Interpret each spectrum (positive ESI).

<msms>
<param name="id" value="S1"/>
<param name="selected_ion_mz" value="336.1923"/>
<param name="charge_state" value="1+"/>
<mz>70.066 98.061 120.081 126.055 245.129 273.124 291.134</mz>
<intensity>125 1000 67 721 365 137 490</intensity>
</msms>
Fragment formulas: 291.134 C15H19N2O4+, 245.129 C14H17N2O2+, 126.055 C6H8NO2+, 98.061 C5H8NO+. Ion formula C17H26N3O4+; adduct and structure open. (p = 0.98). Retention time: 1.8 min.

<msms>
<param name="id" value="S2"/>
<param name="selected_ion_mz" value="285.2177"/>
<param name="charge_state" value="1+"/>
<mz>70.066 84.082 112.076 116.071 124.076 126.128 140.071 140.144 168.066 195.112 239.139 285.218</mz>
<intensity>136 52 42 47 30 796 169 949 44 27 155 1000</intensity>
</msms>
Ion formula C15H29N2O3+; adduct and structure open. Likely class: Carboxylic acids and derivatives. (p = 0.99). Retention time: 1.7 min.

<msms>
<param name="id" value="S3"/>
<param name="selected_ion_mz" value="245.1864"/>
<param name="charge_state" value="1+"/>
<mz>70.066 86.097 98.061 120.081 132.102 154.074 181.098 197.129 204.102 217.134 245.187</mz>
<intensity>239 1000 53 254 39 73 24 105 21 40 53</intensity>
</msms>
Main product ions: 120.081 C8H10N+, 86.097 C5H12N+. C12H25N2O3+; most likely C12H24N2O3 as [M+H]+. No structure assigned. Likely class: Carboxylic acids and derivatives. (p = 0.99). Retention time: 1.9 min.
Possible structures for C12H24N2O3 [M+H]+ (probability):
  Isoleucylisoleucine, CCC(C)C(N)C(=O)NC(C(=O)O)C(C)CC: 0.08
  H-Leu-Ile-OH, CCC(C)C(NC(=O)C(N)CC(C)C)C(=O)O: 0.06
  Leucylleucine, CC(C)CC(N)C(=O)NC(CC(C)C)C(=O)O: 0.05
  H-Ile-Leu-OH, CCC(C)C(N)C(=O)NC(CC(C)C)C(=O)O: 0.04
  something else: 0.77

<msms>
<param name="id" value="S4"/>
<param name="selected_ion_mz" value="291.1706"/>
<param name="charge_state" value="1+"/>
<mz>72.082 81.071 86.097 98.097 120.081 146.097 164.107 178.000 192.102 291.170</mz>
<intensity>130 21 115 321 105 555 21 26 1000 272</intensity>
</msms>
C16H23N2O3+; most likely C16H22N2O3 as [M+H]+. No structure assigned. (p = 0.89). Retention time: 1.7 min.

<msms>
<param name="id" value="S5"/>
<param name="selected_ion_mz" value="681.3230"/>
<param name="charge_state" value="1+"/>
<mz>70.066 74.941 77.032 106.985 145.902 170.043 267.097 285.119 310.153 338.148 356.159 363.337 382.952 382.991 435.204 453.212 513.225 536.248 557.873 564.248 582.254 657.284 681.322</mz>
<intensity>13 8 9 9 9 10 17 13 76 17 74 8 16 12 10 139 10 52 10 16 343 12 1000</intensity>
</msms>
C32H46N6NaO9+; most likely C32H46N6O9 as [M+Na]+. No structure assigned. (p = 0.98). Retention time: 1.8 min.

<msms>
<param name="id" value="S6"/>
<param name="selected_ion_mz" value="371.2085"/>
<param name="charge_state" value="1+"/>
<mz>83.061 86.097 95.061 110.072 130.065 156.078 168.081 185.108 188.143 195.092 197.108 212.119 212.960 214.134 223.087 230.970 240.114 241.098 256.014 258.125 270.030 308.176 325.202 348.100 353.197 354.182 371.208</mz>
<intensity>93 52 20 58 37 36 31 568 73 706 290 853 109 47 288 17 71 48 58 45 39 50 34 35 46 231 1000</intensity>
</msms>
Fragment formulas: 212.119 C13H14N3+, 195.092 C13H11N2+, 185.108 C12H13N2+. C20H27N4O3+; most likely C20H26N4O3 as [M+H]+. No structure assigned. Likely class: Carboxylic acids and derivatives. (p = 0.93). Retention time: 1.8 min.

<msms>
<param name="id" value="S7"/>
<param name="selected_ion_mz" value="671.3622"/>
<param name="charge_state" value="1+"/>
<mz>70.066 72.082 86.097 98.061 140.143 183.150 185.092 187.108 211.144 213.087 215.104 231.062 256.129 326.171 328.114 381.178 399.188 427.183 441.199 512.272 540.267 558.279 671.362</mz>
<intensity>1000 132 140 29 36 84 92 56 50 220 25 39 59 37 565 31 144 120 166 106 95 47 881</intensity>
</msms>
Fragment formulas: 213.087 C9H13N2O4+, 70.066 C4H8N+. C30H51N6O11+; most likely C30H50N6O11 as [M+H]+. No structure assigned. (p = 0.98). Retention time: 1.8 min.

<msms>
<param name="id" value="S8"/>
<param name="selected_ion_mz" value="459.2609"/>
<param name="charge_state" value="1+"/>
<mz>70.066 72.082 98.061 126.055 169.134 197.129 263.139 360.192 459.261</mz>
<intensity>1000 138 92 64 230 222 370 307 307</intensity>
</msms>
Fragment formulas: 360.192 C19H26N3O4+, 263.139 C14H19N2O3+, 70.066 C4H8N+. C24H35N4O5+; most likely C24H34N4O5 as [M+H]+. No structure assigned. Likely class: Polypeptides. (p = 0.98). Retention time: 1.7 min.
Possible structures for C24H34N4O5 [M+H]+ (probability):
  CC(C)C(N)C(=O)N1CCCC1C(=O)N1CCCC1C(=O)NC(Cc1ccccc1)C(=O)O (in silico): 0.22
  something else: 0.78

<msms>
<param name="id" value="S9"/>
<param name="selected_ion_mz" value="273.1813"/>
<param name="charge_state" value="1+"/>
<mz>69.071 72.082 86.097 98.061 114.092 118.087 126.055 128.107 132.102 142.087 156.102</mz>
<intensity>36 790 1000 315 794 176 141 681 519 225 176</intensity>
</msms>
Assigned ions: 128.107 C7H14NO+, 114.092 C6H12NO+, 86.097 C5H12N+, 72.082 C4H10N+. C13H25N2O4+; most likely C13H24N2O4 as [M+H]+. No structure assigned. Likely class: Carboxylic acids and derivatives. (p = 1.00). Retention time: 1.8 min.
Possible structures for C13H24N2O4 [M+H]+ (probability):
  CC(=O)NC(CC(C)C)C(=O)NC(C(=O)O)C(C)C: 0.05
  CCC(C)C(NC(C)=O)C(=O)NC(C(=O)O)C(C)C (in silico): 0.05
  CC(=O)NC(C(=O)NC(CC(C)C)C(=O)O)C(C)C: 0.04
  something else: 0.86

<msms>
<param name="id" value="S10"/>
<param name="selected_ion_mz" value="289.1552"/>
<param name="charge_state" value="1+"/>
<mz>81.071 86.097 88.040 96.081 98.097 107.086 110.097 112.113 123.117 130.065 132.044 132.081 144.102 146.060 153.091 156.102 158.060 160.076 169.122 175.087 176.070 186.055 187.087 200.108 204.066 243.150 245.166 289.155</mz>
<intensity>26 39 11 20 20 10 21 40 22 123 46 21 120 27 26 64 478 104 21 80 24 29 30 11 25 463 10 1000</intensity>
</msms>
C16H21N2O3+; most likely C16H20N2O3 as [M+H]+. No structure assigned. Likely class: Carboxylic acids and derivatives. (p = 0.82). Retention time: 1.8 min.

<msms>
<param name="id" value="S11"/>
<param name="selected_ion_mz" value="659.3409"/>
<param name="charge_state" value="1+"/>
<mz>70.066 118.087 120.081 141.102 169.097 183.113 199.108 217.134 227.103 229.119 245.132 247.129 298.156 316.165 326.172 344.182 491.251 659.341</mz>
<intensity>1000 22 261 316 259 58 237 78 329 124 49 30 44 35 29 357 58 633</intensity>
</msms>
Assigned ions: 344.182 C15H26N3O6+, 227.103 C10H15N2O4+, 169.097 C8H13N2O2+, 141.102 C7H13N2O+, 120.081 C8H10N+, 70.066 C4H8N+. C32H47N6O9+; most likely C32H46N6O9 as [M+H]+. No structure assigned. Likely class: Carboxylic acids and derivatives. (p = 1.00). Retention time: 1.8 min.
Possible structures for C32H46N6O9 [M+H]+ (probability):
  CC(N)C(=O)N1CCCC1C(=O)NC(Cc1ccccc1)C(=O)N1CCCC1C(=O)NC(CCC(=O)O)C(=O)NC(C(=O)O)C(C)C (in silico): 0.24
  something else: 0.76

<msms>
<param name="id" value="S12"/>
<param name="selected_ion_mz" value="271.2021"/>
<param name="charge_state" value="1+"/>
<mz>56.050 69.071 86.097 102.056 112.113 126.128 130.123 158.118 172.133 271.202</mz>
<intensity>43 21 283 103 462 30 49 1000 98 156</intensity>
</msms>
Peaks explained: 158.118 C8H16NO2+, 112.113 C7H14N+, 86.097 C5H12N+. C14H27N2O3+; most likely C14H26N2O3 as [M+H]+. No structure assigned. Likely class: Carboxylic acids and derivatives. (p = 0.97). Retention time: 1.9 min.
Possible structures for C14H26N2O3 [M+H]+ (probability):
  CC(C)CC(NC(C)C(=O)NC1CCCC1)C(=O)O: 0.45
  CC(C)CC(NC(C)C(=O)N1CCCCC1)C(=O)O: 0.19
  something else: 0.36

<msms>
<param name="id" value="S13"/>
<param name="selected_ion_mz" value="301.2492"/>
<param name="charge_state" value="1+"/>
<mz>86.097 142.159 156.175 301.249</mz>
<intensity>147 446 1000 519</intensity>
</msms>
Assigned ions: 156.175 C10H22N+, 142.159 C9H20N+, 86.097 C5H12N+. C16H33N2O3+; most likely C16H32N2O3 as [M+H]+. No structure assigned. Likely class: Carboxylic acids and derivatives. (p = 0.98). Retention time: 1.9 min.
Possible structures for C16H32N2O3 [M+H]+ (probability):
  CCCCCCCCCNCC(=O)NC(C(=O)O)C(C)C: 0.16
  something else: 0.84

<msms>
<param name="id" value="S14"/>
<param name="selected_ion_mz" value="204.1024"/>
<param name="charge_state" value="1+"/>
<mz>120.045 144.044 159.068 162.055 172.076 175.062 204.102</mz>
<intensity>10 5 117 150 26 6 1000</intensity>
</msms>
C12H14NO2+; most likely C12H13NO2 as [M+H]+. No structure assigned. (p = 0.94). Retention time: 1.9 min.

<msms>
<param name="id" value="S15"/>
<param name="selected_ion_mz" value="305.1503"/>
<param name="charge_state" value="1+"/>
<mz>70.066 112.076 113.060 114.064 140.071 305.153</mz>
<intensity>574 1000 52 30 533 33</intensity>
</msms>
C16H21N2O4+; most likely C16H20N2O4 as [M+H]+. No structure assigned. Likely class: Carboxylic acids and derivatives. (p = 0.98). Retention time: 1.9 min.
Possible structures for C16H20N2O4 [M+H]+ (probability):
  CC(=O)N1CCCC1C(=O)NC(Cc1ccccc1)C(=O)O: 0.19
  CC(=O)NC(Cc1ccccc1)C(=O)N1CCCC1C(=O)O: 0.05
  something else: 0.76

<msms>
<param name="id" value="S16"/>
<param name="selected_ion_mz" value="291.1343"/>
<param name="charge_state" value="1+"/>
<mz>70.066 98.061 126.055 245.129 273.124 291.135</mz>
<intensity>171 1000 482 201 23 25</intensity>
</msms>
Ion formula C15H19N2O4+; adduct and structure open. Likely class: Carboxylic acids and derivatives. (p = 1.00). Retention time: 1.8 min.

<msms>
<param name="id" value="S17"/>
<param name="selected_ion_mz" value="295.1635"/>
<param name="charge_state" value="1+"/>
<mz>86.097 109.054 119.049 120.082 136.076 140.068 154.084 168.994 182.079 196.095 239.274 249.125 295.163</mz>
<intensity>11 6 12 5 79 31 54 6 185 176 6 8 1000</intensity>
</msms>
C13H24N2NaO4+; most likely C13H24N2O4 as [M+Na]+. No structure assigned. Likely class: Carboxylic acids and derivatives. (p = 0.98). Retention time: 1.8 min.

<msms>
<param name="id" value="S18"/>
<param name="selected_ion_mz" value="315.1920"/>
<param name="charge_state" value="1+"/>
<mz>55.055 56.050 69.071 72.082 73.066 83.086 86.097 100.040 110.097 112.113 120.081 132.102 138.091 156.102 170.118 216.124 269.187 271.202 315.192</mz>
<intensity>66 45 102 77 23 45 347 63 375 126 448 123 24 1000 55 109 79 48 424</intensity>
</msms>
Assigned ions: 156.102 C8H14NO2+, 120.081 C8H10N+, 110.097 C7H12N+. C15H27N2O5+; most likely C15H26N2O5 as [M+H]+. No structure assigned. Likely class: Carboxylic acids and derivatives. (p = 0.96). Retention time: 1.9 min.

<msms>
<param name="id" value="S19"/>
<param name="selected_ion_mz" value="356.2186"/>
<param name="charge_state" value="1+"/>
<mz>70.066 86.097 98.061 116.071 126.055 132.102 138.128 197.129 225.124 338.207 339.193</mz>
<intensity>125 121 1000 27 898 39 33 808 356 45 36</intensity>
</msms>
C17H30N3O5+; most likely C17H29N3O5 as [M+H]+. No structure assigned. Likely class: Carboxylic acids and derivatives. (p = 0.99). Retention time: 1.9 min.
Possible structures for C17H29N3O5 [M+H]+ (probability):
  CC(C)CC(NC(=O)C(NC(=O)C1CCCN1C=O)C(C)C)C(=O)O (in silico): 0.13
  CCC(C)C(NC(=O)C(NC(=O)C1CCCN1C=O)C(C)C)C(=O)O (in silico): 0.10
  something else: 0.77

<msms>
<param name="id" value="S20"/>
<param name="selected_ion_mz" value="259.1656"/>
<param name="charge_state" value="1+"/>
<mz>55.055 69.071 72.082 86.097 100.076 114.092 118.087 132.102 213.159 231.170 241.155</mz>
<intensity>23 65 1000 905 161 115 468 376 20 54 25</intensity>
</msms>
C12H23N2O4+; most likely C12H22N2O4 as [M+H]+. No structure assigned. Likely class: Carboxylic acids and derivatives. (p = 0.99). Retention time: 1.7 min.
Possible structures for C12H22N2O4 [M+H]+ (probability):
  CCC(C)C(NC(=O)C(NC=O)C(C)C)C(=O)O (in silico): 0.07
  CCC(C)C(NC=O)C(=O)NC(C(=O)O)C(C)C (in silico): 0.03
  something else: 0.90

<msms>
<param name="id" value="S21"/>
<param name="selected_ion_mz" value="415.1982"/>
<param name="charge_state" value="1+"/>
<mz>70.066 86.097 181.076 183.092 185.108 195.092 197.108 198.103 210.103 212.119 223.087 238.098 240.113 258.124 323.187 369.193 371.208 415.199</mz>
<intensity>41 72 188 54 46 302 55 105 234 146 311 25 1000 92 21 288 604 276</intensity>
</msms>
C21H27N4O5+; most likely C21H26N4O5 as [M+H]+. No structure assigned. Likely class: Carboxylic acids and derivatives. (p = 0.95). Retention time: 1.8 min.

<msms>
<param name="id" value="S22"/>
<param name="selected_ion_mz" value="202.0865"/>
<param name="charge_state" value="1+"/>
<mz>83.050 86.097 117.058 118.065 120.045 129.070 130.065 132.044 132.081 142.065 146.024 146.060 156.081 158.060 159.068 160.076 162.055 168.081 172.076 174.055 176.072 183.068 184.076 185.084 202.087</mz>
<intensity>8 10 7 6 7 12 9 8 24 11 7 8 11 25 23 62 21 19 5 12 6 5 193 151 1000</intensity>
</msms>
Formula only (level 4): ion C12H12NO2+; adduct uncertain. Retention time: 1.7 min.

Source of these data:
Organism or sample type: Pseudomonas aeruginosa
Acquired on: Q Exactive Focus
Preparation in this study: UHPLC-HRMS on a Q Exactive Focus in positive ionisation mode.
Genotype: M1 mutant
Strain: PA14
Method: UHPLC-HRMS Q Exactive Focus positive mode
Dataset: PA M1 PA14 dataset workshop material
Repository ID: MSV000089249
